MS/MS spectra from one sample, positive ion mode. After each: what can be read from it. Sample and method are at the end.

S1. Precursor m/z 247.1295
70.0295 12 C3H4NO+
74.0244 34 C2H4NO2+
86.0969 100 C5H12N+
87.0999 6
132.0447 8 C8H6NO+
132.1024 25 C6H14NO2+
134.0607 11 C8H8NO+
138.0920 4 C8H12NO+
155.1180 19 C8H15N2O+
201.1232 16 C9H17N2O3+
ID: Likely formula C10H18N2O5 ([M+H]+, ion C10H19N2O5+). RT 52 s.
Chance of each structure for C10H18N2O5 [M+H]+: beta-Aspartylleucine, CC(C)CC(NC(=O)CC(N)C(=O)O)C(=O)O 0.43 | Asp-Ile, CCC(C)C(NC(=O)C(N)CC(=O)O)C(=O)O 0.03 | something else 0.54

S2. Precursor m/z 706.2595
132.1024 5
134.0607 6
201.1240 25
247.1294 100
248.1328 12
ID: Not annotated. RT 53 s.

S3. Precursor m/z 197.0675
97.0278 7
112.0504 5 C4H6N3O+
121.0296 25
140.0461 100 C5H6N3O2+
141.0483 5
166.0242 5
182.0443 33 C6H6N4O3+•
197.0670 27 C7H9N4O3+ (precursor)
ID: [M+H]+ of C7H8N4O3. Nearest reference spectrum 1,7-dimethyluric acid, Cn1c(=O)[nH]c2[nH]c(=O)n(C)c2c1=O; the fit is partial, so an isomer is as likely. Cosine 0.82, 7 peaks. RT 54 s.

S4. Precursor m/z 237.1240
84.0813 12 C5H10N+
94.0647 11 C6H8N+
120.0807 16 C8H10N+
132.0806 9 C9H10N+
133.0890 22 C9H11N+•
146.0981 10
148.1125 100 C10H14N+
149.1157 12
158.0968 11 C11H12N+
175.1231 26 C11H15N2+
ID: Ion formula C12H17N2O3+; adduct and structure open. RT 59 s.

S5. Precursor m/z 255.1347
84.0812 16 C5H10N+
94.0653 7 C6H8N+
120.0813 10 C8H10N+
133.0890 12 C9H11N+•
146.0970 6 C10H12N+
148.1125 100 C10H14N+
149.1156 12
158.0962 11 C11H12N+
163.1232 6 C10H15N2+
175.1236 29 C11H15N2+
ID: Likely formula C12H18N2O4 ([M+H]+, ion C12H19N2O4+). RT 59 s.
Chance of each structure for C12H18N2O4 [M+H]+: pyrraline, NC(CCCCn1c(C=O)ccc1CO)C(=O)O 0.30 | something else 0.70

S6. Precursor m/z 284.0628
74.0062 24 C2H4NS+
116.0527 17 C5H10NS+
120.0117 11 C3H6NO2S+
121.0316 29 C4H9O2S+
153.0042 85 C4H9O2S2+
162.0225 36 C5H8NO3S+
196.0461 100 C6H14NO2S2+
197.0510 12
198.0410 15
225.0251 35 C7H13O4S2+
ID: Likely formula C9H17NO5S2 ([M+H]+, ion C9H18NO5S2+). Likely class: Carboxylic acids and derivatives. RT 60 s.
Chance of each structure for C9H17NO5S2 [M+H]+: CC(=O)NC(CSCCCS(C)(=O)=O)C(=O)O (in silico) 0.17 | something else 0.83

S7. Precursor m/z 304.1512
85.0290 24 C4H5O2+
86.0972 95 C5H12N+
127.0512 38 C5H7N2O2+
128.0343 22 C5H6NO3+
132.1024 100 C6H14NO2+
143.1179 72 C7H15N2O+
145.0612 72 C5H9N2O3+
173.0561 20 C6H9N2O4+
189.1235 24 C8H17N2O3+
240.1343 15 C11H18N3O3+
ID: Likely formula C12H21N3O6 ([M+H]+, ion C12H22N3O6+). RT 62 s.
Chance of each structure for C12H21N3O6 [M+H]+: Asp-Gly-Leu, CC(C)CC(NC(=O)CNC(=O)C(N)CC(=O)O)C(=O)O 0.16 | Asp-Gly-Ile, CCC(C)C(NC(=O)CNC(=O)C(N)CC(=O)O)C(=O)O 0.09 | something else 0.75

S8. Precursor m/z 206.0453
132.0447 100 C8H6NO+
133.0484 7
160.0396 61 C9H6NO2+
178.0503 81 C9H8NO3+
179.0534 7
ID: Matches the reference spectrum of xanthurenic acid. Formula C10H7NO4, ion [M+H]+, structure O=C(O)c1cc(O)c2cccc(O)c2n1. RT 64 s.

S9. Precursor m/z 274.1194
83.0610 5 C4H7N2+ (piece *Cc1cnc[nH]1)
91.0547 18 C7H7+ benzyl/tropylium
93.0447 5 C5H5N2+
95.0606 5 C5H7N2+
110.0717 100 C5H8N3+ histidine immonium
111.0748 5
156.0771 27 C6H10N3O2+ (piece *NC(Cc1cnc[nH]1)C(=O)O)
ID: Level 2: C14H15N3O3 | [M+H]+ | OC(=O)C(Cc1cnc[nH]1)NC(=O)Cc1ccccc1. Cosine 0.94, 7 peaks. RT 67 s.

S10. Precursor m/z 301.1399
81.0705 33 C6H9+
84.0450 58 C4H6NO+
85.0654 14 C5H9O+
109.0649 49 C7H9O+
127.0753 22 C7H11O2+
129.0660 23 C5H9N2O2+
130.0500 100 C5H8NO3+
137.0595 71 C8H9O2+
147.0764 13 C5H11N2O3+
154.0866 40 C8H12NO2+
ID: Likely formula C13H20N2O6 ([M+H]+, ion C13H21N2O6+). Likely class: Carboxylic acids and derivatives. RT 70 s.

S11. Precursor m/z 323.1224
123.0537 5 C4H8N2NaO+
151.0476 17 C5H8N2NaO2+
152.0329 24 C5H7NNaO3+
169.0586 17 C5H10N2NaO3+
176.0682 16 C8H11NNaO2+
195.0623 18 C5H11N2O6+
278.1003 16 C12H17NNaO5+
306.0952 29 C13H17NNaO6+
307.1003 3
323.1218 100 C13H20N2NaO6+ (precursor)
ID: Likely formula C13H20N2O6 ([M+Na]+, ion C13H20N2NaO6+). RT 70 s.

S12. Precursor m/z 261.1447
69.0693 6 C5H9+
84.0451 100 C4H6NO+
86.0968 94 C5H12N+
130.0511 33 C5H8NO3+
132.1020 23 C6H14NO2+
146.0602 5
170.1197 19
197.1290 6 C10H17N2O2+
198.1135 43 C10H16NO3+
244.1178 5
ID: Putatively gamma-Glutamylleucine (C11H20N2O5, [M+H]+): CC(C)CC(NC(=O)CCC(N)C(=O)O)C(=O)O Isomers are not excluded. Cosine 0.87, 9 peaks. RT 72 s.

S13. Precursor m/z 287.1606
84.0462 17
95.0861 13 C7H11+
109.0771 14 C6H9N2+
118.0648 23 C8H8N+
130.0497 41 C5H8NO3+
144.0813 21 C10H10N+
146.0598 88 C9H8NO+
147.0755 18
153.0659 15 C7H9N2O2+
188.0708 100 C11H10NO2+
ID: Likely formula C13H22N2O5 ([M+H]+, ion C13H23N2O5+). Likely class: Carboxylic acids and derivatives. RT 81 s.

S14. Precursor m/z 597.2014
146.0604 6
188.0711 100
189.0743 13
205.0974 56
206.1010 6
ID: No confident match or formula. RT 85 s.

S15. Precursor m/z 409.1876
144.0814 5 C10H10N+
146.0606 23 C9H8NO+
159.0915 6 C10H11N2+
188.0711 100 C11H10NO2+
189.0740 12
205.0974 19 C11H13N2O2+
ID: Ion formula C22H25N4O4+; adduct and structure open. RT 87 s.
Chance of each structure for C11H12N2O2 [2M+H]+: Tryptophan, NC(Cc1c[nH]c2ccccc12)C(=O)O 0.30 | something else 0.70

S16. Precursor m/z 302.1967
81.0701 12 C6H9+
85.0287 100 C4H5O2+
95.0855 24 C7H11+
102.0911 12 C5H12NO+
103.0401 9 C4H7O3+
123.0806 14 C8H11O+
136.0618 30 C4H10NO4+
137.0638 7
144.1029 15 C7H14NO2+
302.1957 23 C15H28NO5+ (precursor)
ID: Level 3: CAR 8:1;O | C15H27NO5 | [M+H]+. The places of the oxygens and of any double bond are not determined. RT 88 s.

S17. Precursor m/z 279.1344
86.0597 6 C4H8NO+
103.0553 11 C8H7+
120.0810 100 C8H10N+
121.0846 10
131.0505 4 C9H7O+
132.0661 27 C5H10NO3+
136.0829 5
172.0770 7 C11H10NO+
175.0872 11 C10H11N2O+
200.0708 15 C12H10NO2+
ID: Likely formula C14H18N2O4 ([M+H]+, ion C14H19N2O4+). RT 88 s.
Chance of each structure for C14H18N2O4 [M+H]+: NC(Cc1ccccc1)C(=O)N1CC(O)CC1C(=O)O 0.30 | NC(Cc1ccccc1)C(=O)OC1CNC(C(=O)O)C1 0.04 | CC(=O)CC(N)C(=O)NC(Cc1ccccc1)C(=O)O (in silico) 0.03 | something else 0.63

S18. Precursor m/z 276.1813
85.0290 100 C4H5O2+
144.1021 19 C7H14NO2+
148.0873 40
160.0876 11
214.1335 47
216.1516 9
231.1616 8
232.1450 62
233.1478 9
276.1821 24 C13H26NO5+ (precursor)
ID: CAR 6:0;O, C13H25NO5, [M+H]+; acylcarnitine by its class-specific fragments. Only the carbons, unsaturation and extra oxygens of the chain are known. RT 90 s.

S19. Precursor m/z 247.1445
118.0655 41 C8H8N+
142.0665 7 C10H8N+
143.0736 12 C10H9N+•
144.0812 30 C10H10N+
145.0839 5
146.0604 100 C9H8NO+
147.0633 9
170.0612 14 C11H8NO+
188.0708 38 C11H10NO2+
ID: Ion formula C14H19N2O2+; adduct and structure open. RT 95 s.

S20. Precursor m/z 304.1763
69.0714 10
85.0285 78 C4H5O2+
97.0657 23 C6H9O+
107.0495 19 C7H7O+
115.0755 28 C6H11O2+
125.0597 100 C7H9O2+
143.0707 27 C7H11O3+
144.1010 16
227.0914 25 C11H15O5+
304.1759 35 C14H26NO6+ (precursor)
ID: Lipid: CAR 7:1;O2 (C14H25NO6, [M+H]+). The places of the oxygens and of any double bond are not determined. RT 96 s.

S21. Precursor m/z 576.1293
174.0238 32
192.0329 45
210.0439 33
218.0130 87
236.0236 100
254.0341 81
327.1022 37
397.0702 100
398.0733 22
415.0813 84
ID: Unknown. RT 100 s.

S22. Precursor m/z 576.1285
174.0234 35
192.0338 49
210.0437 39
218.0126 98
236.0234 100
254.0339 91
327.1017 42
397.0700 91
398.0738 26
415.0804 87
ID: No annotation. RT 101 s.

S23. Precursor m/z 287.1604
81.0712 8
84.0451 43 C4H6NO+
95.0865 32 C7H11+
99.0807 23 C6H11O+
123.0813 17 C8H11O+
127.0504 9 C5H7N2O2+
129.0654 7 C5H9N2O2+
130.0500 100 C5H8NO3+
147.0763 20 C5H11N2O3+
163.0072 7
ID: Likely formula C13H22N2O5 ([M+H]+, ion C13H23N2O5+). Likely class: Carboxylic acids and derivatives. RT 104 s.

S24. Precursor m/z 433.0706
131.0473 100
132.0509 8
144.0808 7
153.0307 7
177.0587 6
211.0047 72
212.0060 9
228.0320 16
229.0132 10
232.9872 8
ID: Unknown. RT 105 s.

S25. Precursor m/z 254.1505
91.0551 5 C7H7+
93.0444 8 C5H5N2+
95.0594 6
100.0761 26 C5H10NO+
110.0719 100 C5H8N3+
119.0481 6
136.0761 35 C8H10NO+
156.0768 36 C6H10N3O2+
165.0531 5
169.1364 12
ID: Likely formula C12H19N3O3 ([M+H]+, ion C12H20N3O3+). RT 108 s.
Chance of each structure for C12H19N3O3 [M+H]+: His-C6:0, CCCCCC(=O)NC(Cc1ncc[nH]1)C(=O)O 0.30 | 2-(hexanoylamino)-3-(1H-imidazol-5-yl)propanoic acid, CCCCCC(=O)NC(Cc1cnc[nH]1)C(=O)O 0.16 | something else 0.54

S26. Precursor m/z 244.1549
83.0504 8 C5H7O+
85.0290 100 C4H5O2+
135.1004 5
144.0806 15 C10H10N+
144.1029 9 C7H14NO2+
156.0824 5
170.0604 8
185.0800 18
ID: Ion formula C12H22NO4+; adduct and structure open. Likely class: Fatty Acyls. RT 108 s.

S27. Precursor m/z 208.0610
116.0501 18 C8H6N+
134.0605 14 C8H8NO+
144.0445 31 C9H6NO+
145.0474 4
148.0392 6 C8H6NO2+
162.0554 100 C9H8NO2+
163.0582 10
ID: Likely formula C10H9NO4 ([M+H]+, ion C10H10NO4+). RT 108 s.
Chance of each structure for C10H9NO4 [M+H]+: 2-(7-hydroxy-2-oxo-1,3-dihydroindol-3-yl)acetic acid, O=C(O)CC1C(=O)Nc2c(O)cccc21 0.14 | 2-(6-hydroxy-2-oxo-1,3-dihydroindol-3-yl)acetic acid, O=C(O)CC1C(=O)Nc2cc(O)ccc21 0.05 | 2-(5-hydroxy-2-oxo-1,3-dihydroindol-3-yl)acetic acid, O=C(O)CC1C(=O)Nc2ccc(O)cc21 (in silico) 0.03 | something else 0.78

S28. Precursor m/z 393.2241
150.0915 45 C9H12NO+
180.1008 18
182.1175 24 C10H16NO2+
198.1126 33 C10H16NO3+
216.1236 100 C10H18NO4+
217.1258 17
309.1817 76 C16H25N2O4+
310.1849 23
339.1920 22 C17H27N2O5+
357.1996 17
ID: Likely formula C17H32N2O8 ([M+H]+, ion C17H33N2O8+). RT 110 s.

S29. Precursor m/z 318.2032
72.0811 7 C4H10N+
86.0968 100 C5H12N+
112.0505 15 C4H6N3O+
118.0874 36 C5H12NO2+
143.0686 7
159.1137 62 C7H15N2O2+
173.1281 23 C8H17N2O2+
201.1221 14
205.1185 79 C8H17N2O4+
215.1405 6 C10H19N2O3+
ID: Likely formula C14H27N3O5 ([M+H]+, ion C14H28N3O5+). Likely class: Polypeptides. RT 111 s.
Chance of each structure for C14H27N3O5 [M+H]+: Ile-Ser-Val, CCC(C)C(N)C(=O)NC(CO)C(=O)NC(C(=O)O)C(C)C 0.44 | something else 0.56

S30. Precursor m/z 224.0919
88.0400 4 C3H6NO2+
91.0545 100 C7H7+
92.0582 11
106.0502 13 C3H8NO3+
147.9827 6
ID: Likely formula C11H13NO4 ([M+H]+, ion C11H14NO4+). Likely class: Carboxylic acids and derivatives. RT 111 s.
Chance of each structure for C11H13NO4 [M+H]+: phenylacetylserine, O=C(Cc1ccccc1)NC(CO)C(=O)O 0.09 | CC(NC(=O)OCc1ccccc1)C(=O)O 0.03 | something else 0.88

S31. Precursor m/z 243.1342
69.0706 6 C5H9+
84.0449 50 C4H6NO+
85.0293 14 C4H5O2+
91.0547 5 C7H7+
97.0653 5 C6H9O+
129.0666 5 C5H9N2O2+
130.0502 100 C5H8NO3+
147.0768 9 C5H11N2O3+
ID: Likely formula C11H18N2O4 ([M+H]+, ion C11H19N2O4+). RT 118 s.
Chance of each structure for C11H18N2O4 [M+H]+: 5-amino-2-(hex-2-enoylamino)-5-oxopentanoic acid, CCCC=CC(=O)NC(CCC(N)=O)C(=O)O (in silico) 0.19 | something else 0.81

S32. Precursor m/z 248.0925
84.0450 16 C4H6NO+
85.0289 100 C4H5O2+
86.0319 4
91.0547 19 C7H7+
130.0507 14 C5H8NO3+
136.0766 9 C8H10NO+
144.1024 10
187.0967 9
246.1718 7
ID: Likely formula C13H13NO4 ([M+H]+, ion C13H14NO4+). RT 120 s.

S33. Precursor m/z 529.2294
129.0663 13 C5H9N2O2+
130.0503 100 C5H8NO3+
131.0535 6
136.0761 14 C8H10NO+
147.0769 18 C5H11N2O3+
247.1083 6 C13H15N2O3+
248.0926 10 C13H14NO4+
265.1188 47 C13H17N2O4+
266.1220 7
ID: Ion formula C26H33N4O8+; adduct and structure open. Likely class: Carboxylic acids and derivatives. RT 122 s.
Chance of each structure for C13H16N2O4 [2M+H]+: Phenylacetylglutamine, NC(=O)CCC(NC(=O)Cc1ccccc1)C(=O)O 0.30 | something else 0.70

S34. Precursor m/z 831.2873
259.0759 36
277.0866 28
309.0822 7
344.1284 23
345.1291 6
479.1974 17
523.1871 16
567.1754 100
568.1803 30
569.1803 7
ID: Unknown. RT 124 s.

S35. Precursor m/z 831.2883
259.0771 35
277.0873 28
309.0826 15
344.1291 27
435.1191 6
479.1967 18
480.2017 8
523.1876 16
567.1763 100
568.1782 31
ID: No annotation. RT 126 s.

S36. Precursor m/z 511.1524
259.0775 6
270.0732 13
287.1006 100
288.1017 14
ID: No annotation. RT 127 s.

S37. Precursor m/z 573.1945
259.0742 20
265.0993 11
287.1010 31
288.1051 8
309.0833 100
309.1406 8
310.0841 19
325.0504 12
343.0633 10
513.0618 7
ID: Not annotated. RT 128 s.

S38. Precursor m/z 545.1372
130.0502 100 C5H8NO3+
177.0332 24
177.9986 14 C4H4NO7+
199.0719 28 C8H11N2O4+
223.0207 12
231.0443 12
265.1186 12 C13H17N2O4+
289.0314 14
298.0539 18
317.1136 22
ID: Likely formula C21H28N4O9S2 ([M+H]+, ion C21H29N4O9S2+). RT 134 s.
Chance of each structure for C21H28N4O9S2 [M+H]+: NC(CSSCC(NC(=O)CCC(NC(=O)Cc1ccccc1)C(=O)O)C(=O)NCC(=O)O)C(=O)O (in silico) 0.20 | something else 0.80

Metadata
Organism or sample type: Homo sapiens
Instrument: maXis
Study design: Pregnant participants took a probiotic supplement intended to promote a vaginal microbiome associated with lower risk of spontaneous preterm birth. Vaginal swabs, rectal swabs and urine were collected before and after supplementation and profiled by untargeted LC-MS/MS.
Sample: material: urine; treatment: before probiotic supplement; clinical group: pregnant; method: C18 RP-UHPLC, positive, Bruker maXis Impact
Data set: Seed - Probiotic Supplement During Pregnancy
